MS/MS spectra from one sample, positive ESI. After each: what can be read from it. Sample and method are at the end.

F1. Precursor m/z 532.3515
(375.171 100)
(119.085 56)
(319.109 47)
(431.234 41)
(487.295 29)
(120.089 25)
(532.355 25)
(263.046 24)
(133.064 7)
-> Not annotated. Elutes at 5.6 min.

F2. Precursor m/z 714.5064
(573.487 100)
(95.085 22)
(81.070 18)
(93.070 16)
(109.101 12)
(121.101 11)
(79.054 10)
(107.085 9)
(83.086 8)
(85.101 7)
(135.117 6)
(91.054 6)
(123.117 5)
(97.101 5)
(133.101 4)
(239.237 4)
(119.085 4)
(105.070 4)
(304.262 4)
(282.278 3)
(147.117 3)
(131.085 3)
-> Lipid: PE 34:3 (C39H72NO8P, [M+H]+). Elutes at 5.5 min.
Annotated peaks: m/z 573.487 C37H65O4+; m/z 239.237 C16H31O+; m/z 135.117 C10H15+; m/z 133.101 C10H13+; m/z 123.117 C9H15+; m/z 121.101 C9H13+; m/z 119.085 C9H11+; m/z 109.101 C8H13+; m/z 107.085 C8H11+; m/z 97.101 C7H13+; m/z 95.085 C7H11+; m/z 93.070 C7H9+; m/z 91.054 C7H7+; m/z 85.101 C6H13+; m/z 83.086 C6H11+; m/z 81.070 C6H9+; m/z 79.054 C6H7+

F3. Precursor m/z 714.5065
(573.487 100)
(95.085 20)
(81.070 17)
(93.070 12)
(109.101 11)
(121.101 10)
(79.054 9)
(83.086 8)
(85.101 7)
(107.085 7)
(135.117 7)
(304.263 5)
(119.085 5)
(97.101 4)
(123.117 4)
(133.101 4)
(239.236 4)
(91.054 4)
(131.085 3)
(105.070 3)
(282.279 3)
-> Lipid: PE 34:3 (C39H72NO8P, [M+H]+). Elutes at 5.6 min.
Annotated peaks: m/z 573.487 C37H65O4+; m/z 304.263 C20H34NO+; m/z 135.117 C10H15+; m/z 123.117 C9H15+; m/z 121.101 C9H13+; m/z 119.085 C9H11+; m/z 109.101 C8H13+; m/z 107.085 C8H11+; m/z 97.101 C7H13+; m/z 95.085 C7H11+; m/z 93.070 C7H9+; m/z 85.101 C6H13+; m/z 83.086 C6H11+; m/z 81.070 C6H9+; m/z 79.054 C6H7+

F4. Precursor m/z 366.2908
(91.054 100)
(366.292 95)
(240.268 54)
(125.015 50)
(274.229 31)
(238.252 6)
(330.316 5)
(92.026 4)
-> The ion is C23H41ClN+. Elutes at 5.5 min.
Annotated peaks: m/z 366.292 precursor; m/z 330.316 C23H40N+ (loss of HCl); m/z 274.229 C16H33ClN+ (loss of C7H8); m/z 240.268 C16H34N+; m/z 238.252 C16H32N+; m/z 125.015 C7H6Cl+; m/z 91.054 C7H7+
Ranked candidates for C23H41ClN [M]+: CCCCCCCCCCCCCC[N+](C)(CCl)Cc1ccccc1 (in silico) (14%); CCCCCCCCCCCCCC[N+](C)(C)C(Cl)c1ccccc1 (in silico) (4%); something else (82%)

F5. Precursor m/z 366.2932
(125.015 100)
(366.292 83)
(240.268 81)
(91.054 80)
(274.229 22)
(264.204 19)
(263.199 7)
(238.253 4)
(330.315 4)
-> The ion is C23H41ClN+. Elutes at 5.6 min.
Annotated peaks: m/z 366.292 precursor; m/z 274.229 C16H33ClN+ (loss of C7H8); m/z 240.268 C16H34N+; m/z 238.253 C16H32N+; m/z 125.015 C7H6Cl+; m/z 91.054 C7H7+
Ranked candidates for C23H41ClN [M]+: CCCCCCCCCCCCCC[N+](C)(CCl)Cc1ccccc1 (in silico) (14%); CCCCCCCCCCCCCC[N+](C)(C)C(Cl)c1ccccc1 (in silico) (4%); something else (82%)

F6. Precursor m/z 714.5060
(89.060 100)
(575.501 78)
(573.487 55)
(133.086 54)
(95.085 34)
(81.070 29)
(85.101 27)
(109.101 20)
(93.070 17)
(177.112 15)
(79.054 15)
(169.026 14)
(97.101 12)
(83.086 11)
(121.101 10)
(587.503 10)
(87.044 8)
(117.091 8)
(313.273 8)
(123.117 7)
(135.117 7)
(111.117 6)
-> PE 34:3, C39H72NO8P, [M+H]+; phosphatidylethanolamine by its class-specific fragments. Sum composition; the individual chains are not resolved. Elutes at 5.6 min.
Annotated peaks: m/z 587.503 C38H67O4+; m/z 575.501 C37H67O4+; m/z 573.487 C37H65O4+; m/z 313.273 C19H37O3+; m/z 169.026 C4H10O5P+; m/z 135.117 C10H15+; m/z 123.117 C9H15+; m/z 121.101 C9H13+; m/z 117.091 C6H13O2+; m/z 111.117 C8H15+; m/z 109.101 C8H13+; m/z 97.101 C7H13+; m/z 95.085 C7H11+; m/z 93.070 C7H9+; m/z 87.044 C4H7O2+; m/z 85.101 C6H13+; m/z 83.086 C6H11+; m/z 81.070 C6H9+; m/z 79.054 C6H7+

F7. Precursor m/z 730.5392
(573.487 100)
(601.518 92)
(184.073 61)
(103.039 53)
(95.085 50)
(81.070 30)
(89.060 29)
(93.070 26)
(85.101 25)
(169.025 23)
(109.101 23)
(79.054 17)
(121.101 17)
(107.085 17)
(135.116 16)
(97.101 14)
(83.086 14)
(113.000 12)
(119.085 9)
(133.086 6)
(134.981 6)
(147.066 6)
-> The ion is C40H77NO8P+. Likely class: Glycerophospholipids. Elutes at 5.6 min.
Annotated peaks: m/z 601.518 C39H69O4+; m/z 573.487 C37H65O4+; m/z 184.073 C5H15NO4P+; m/z 169.025 C4H10O5P+; m/z 147.066 C6H11O4+; m/z 135.116 C10H15+; m/z 121.101 C9H13+; m/z 119.085 C9H11+; m/z 113.000 CH6O4P+; m/z 109.101 C8H13+; m/z 107.085 C8H11+; m/z 103.039 C4H7O3+; m/z 97.101 C7H13+; m/z 95.085 C7H11+; m/z 93.070 C7H9+; m/z 85.101 C6H13+; m/z 83.086 C6H11+; m/z 81.070 C6H9+; m/z 79.054 C6H7+

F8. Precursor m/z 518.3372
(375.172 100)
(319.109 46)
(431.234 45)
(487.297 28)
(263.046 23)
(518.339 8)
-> Unassigned. Elutes at 5.5 min.

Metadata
Source: Cucumis melo
Mass spectrometer: Q Exactive
Sample metadata: genotype: pps mutant; time: 5 days; material: root, start section; treatment: Bacillus velezensis FZB42
Project: bacterized roots
